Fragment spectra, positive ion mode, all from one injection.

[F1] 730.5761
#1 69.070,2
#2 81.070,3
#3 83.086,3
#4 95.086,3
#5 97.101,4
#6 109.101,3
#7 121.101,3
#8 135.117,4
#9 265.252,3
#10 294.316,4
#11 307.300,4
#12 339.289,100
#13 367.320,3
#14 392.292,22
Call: Ion formula C41H81NO7P+; adduct and structure open. Likely class: Glycerophospholipids. (p = 1.00).
Assigned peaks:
339.289 C21H39O3+
392.292 C20H43NO4P+

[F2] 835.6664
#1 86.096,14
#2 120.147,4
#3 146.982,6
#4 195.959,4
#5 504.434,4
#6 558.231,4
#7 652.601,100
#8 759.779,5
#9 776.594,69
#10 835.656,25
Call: Lipid SM 42:2;O2 (C47H93N2O6P, [M+Na]+); chains and positions are not fixed. (p = 0.95).
Assigned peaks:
86.096 C5H12N+
146.982 C2H5NaO4P+
776.594 C44H84NNaO6P+ loss of C3H9N

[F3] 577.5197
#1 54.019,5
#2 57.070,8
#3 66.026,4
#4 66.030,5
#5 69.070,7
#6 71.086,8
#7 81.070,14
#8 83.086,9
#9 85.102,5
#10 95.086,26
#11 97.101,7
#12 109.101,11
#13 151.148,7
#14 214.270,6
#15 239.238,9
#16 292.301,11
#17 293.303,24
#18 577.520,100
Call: Likely formula C37H70O5 ([M+H-H2O]+, ion C37H69O4+). (p = 0.96).
Assigned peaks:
57.070 C4H9+
69.070 C5H9+
71.086 C5H11+
81.070 C6H9+
83.086 C6H11+
85.102 C6H13+
95.086 C7H11+
97.101 C7H13+
109.101 C8H13+
151.148 C11H19+
239.238 C16H31O+
577.520 C37H69O4+ (precursor)

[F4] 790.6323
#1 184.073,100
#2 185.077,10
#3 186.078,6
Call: PC 36:0, C44H88NO8P, [M+H]+; phosphatidylcholine by its class-specific fragments.
Assigned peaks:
184.073 C5H15NO4P+

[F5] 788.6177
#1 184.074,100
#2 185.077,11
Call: Likely formula C44H86NO8P ([M+H]+, ion C44H87NO8P+). (p = 0.99).
Assigned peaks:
184.074 C5H15NO4P+

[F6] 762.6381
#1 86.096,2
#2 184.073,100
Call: Level 3: PC O-35:0 | C43H88NO7P | [M+H]+.
Assigned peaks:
184.073 C5H15NO4P+

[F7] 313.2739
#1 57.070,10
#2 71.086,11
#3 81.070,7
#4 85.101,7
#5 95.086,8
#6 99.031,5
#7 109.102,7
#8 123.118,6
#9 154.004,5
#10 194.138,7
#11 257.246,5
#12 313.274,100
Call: Ion formula C19H37O3+; adduct and structure open. (p = 1.00).
Assigned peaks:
57.070 C4H9+
71.086 C5H11+
81.070 C6H9+
85.101 C6H13+
95.086 C7H11+
109.102 C8H13+
123.118 C9H15+
313.274 C19H37O3+ (precursor)

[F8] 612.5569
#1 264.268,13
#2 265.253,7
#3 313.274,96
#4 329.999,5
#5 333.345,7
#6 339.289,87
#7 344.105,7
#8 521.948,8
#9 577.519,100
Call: diacylglycerol; DG 16:0_18:1; C37H70O5; [M+NH4]+.
Assigned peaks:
264.268 C18H34N+
265.253 C18H33O+
313.274 C19H37O3+
339.289 C21H39O3+
577.519 C37H69O4+ loss of H2O + NH3

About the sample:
Species: Homo sapiens
Acquired on: Thermo Q Exactive Orbitrap
Strain: LNCaP AI
Extract: butanol-methanol (1:1)
Method: positive polarity, reversed-phase C18
Material: LNCaP AI cells
Sample: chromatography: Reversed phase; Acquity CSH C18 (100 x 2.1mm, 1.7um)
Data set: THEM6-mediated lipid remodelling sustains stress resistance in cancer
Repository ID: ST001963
